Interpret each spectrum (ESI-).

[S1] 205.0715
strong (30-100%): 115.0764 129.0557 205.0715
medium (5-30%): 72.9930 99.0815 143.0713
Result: Ion C8H13O6-, likely [M-H]- of C8H14O6; structure open. Estimated probability 0.99. CE 27.5.
Annotated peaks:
- 72.9930 C2HO3-
- 99.0815 C6H11O-
- 115.0764 C6H11O2-
- 129.0557 C6H9O3-
- 143.0713 C7H11O3-
- 205.0715 precursor

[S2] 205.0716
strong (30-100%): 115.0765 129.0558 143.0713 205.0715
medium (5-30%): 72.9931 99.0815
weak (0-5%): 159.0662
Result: Ion C8H13O6-, likely [M-H]- of C8H14O6; structure open. Estimated probability 0.99. CE 27.5.
Annotated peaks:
- 72.9931 C2HO3-
- 99.0815 C6H11O-
- 115.0765 C6H11O2-
- 129.0558 C6H9O3-
- 143.0713 C7H11O3-
- 159.0662 C7H11O4-
- 205.0715 precursor

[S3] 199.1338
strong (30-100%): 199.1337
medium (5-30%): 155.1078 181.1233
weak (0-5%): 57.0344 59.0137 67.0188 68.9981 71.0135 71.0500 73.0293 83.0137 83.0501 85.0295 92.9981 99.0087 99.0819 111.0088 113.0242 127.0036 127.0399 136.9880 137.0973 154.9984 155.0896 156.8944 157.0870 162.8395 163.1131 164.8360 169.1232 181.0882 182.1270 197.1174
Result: The ion is C11H19O3-. Estimated probability 1.00. CE 27.5.
Annotated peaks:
- 57.0344 C3H5O-
- 59.0137 C2H3O2-
- 67.0188 C4H3O-
- 68.9981 C3HO2-
- 71.0135 C3H3O2-
- 71.0500 C4H7O-
- 73.0293 C3H5O2-
- 83.0137 C4H3O2-
- 83.0501 C5H7O-
- 85.0295 C4H5O2-
- 99.0087 C4H3O3-
- 99.0819 C6H11O-
- 113.0242 C5H5O3-
- 127.0399 C6H7O3-
- 137.0973 C9H13O-
- 155.1078 C9H15O2-
- 157.0870 C8H13O3-
- 163.1131 C11H15O-
- 169.1232 C10H17O2-
- 181.1233 C11H17O2-
- 199.1337 precursor

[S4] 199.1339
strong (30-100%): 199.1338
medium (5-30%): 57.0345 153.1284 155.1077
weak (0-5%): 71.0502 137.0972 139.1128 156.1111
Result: The ion is C11H19O3-. Estimated probability 1.00. CE 27.5.
Annotated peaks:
- 57.0345 C3H5O-
- 71.0502 C4H7O-
- 137.0972 C9H13O-
- 139.1128 C9H15O-
- 153.1284 C10H17O-
- 155.1077 C9H15O2-
- 199.1338 precursor

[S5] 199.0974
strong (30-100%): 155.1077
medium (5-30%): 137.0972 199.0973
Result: Ion C10H15O4-, likely [M-H]- of C10H16O4; structure open. Estimated probability 1.00. CE 27.5.
Candidates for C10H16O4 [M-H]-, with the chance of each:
- 2,7-dimethyloct-4-enedioic acid, CC(CC=CCC(C)C(=O)O)C(=O)O (0.11)
- 2,6R-Dimethyl-2E-octen-1,8-dioic acid, CC(=CCCC(C)CC(=O)O)C(=O)O (0.07)
- other (0.82)
Annotated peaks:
- 137.0972 C9H13O-
- 155.1077 C9H15O2-
- 199.0973 precursor

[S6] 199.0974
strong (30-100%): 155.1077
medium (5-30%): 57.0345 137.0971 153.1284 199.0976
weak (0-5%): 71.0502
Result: Ion C10H15O4-, likely [M-H]- of C10H16O4; structure open. Estimated probability 0.98. CE 27.5.
Candidates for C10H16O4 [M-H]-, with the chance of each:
- 2,7-dimethyloct-4-enedioic acid, CC(CC=CCC(C)C(=O)O)C(=O)O (0.11)
- 2,6R-Dimethyl-2E-octen-1,8-dioic acid, CC(=CCCC(C)CC(=O)O)C(=O)O (0.07)
- other (0.82)
Annotated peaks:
- 57.0345 C3H5O-
- 71.0502 C4H7O-
- 137.0971 C9H13O-
- 155.1077 C9H15O2-
- 199.0976 precursor

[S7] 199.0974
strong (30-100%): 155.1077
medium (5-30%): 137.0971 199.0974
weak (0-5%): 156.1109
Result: Ion C10H15O4-, likely [M-H]- of C10H16O4; structure open. Estimated probability 1.00. CE 27.5.
Candidates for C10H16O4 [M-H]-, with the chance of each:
- 2,7-dimethyloct-4-enedioic acid, CC(CC=CCC(C)C(=O)O)C(=O)O (0.11)
- 2,6R-Dimethyl-2E-octen-1,8-dioic acid, CC(=CCCC(C)CC(=O)O)C(=O)O (0.07)
- other (0.82)
Annotated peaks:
- 137.0971 C9H13O-
- 155.1077 C9H15O2-
- 199.0974 precursor

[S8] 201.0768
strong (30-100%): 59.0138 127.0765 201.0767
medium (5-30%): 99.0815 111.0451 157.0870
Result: Ion C9H13O5-, likely [M-H]- of C9H14O5; structure open. Class: Lactones. Estimated probability 1.00. CE 27.5.
Candidates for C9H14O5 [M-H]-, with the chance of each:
- 3-(2-hydroxybutan-2-yl)-5-oxooxolane-3-carboxylic acid, CCC(C)(O)C1(C(=O)O)COC(=O)C1 (0.15)
- other (0.85)
Annotated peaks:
- 59.0138 C2H3O2-
- 99.0815 C6H11O-
- 111.0451 C6H7O2-
- 127.0765 C7H11O2-
- 157.0870 C8H13O3-
- 201.0767 precursor

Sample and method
Source given for the study: Solanum nigrum
MS platform: Q Exactive
Data set: Reference metabolome of Solanum nigrum, several tissues, redundant spectra removed
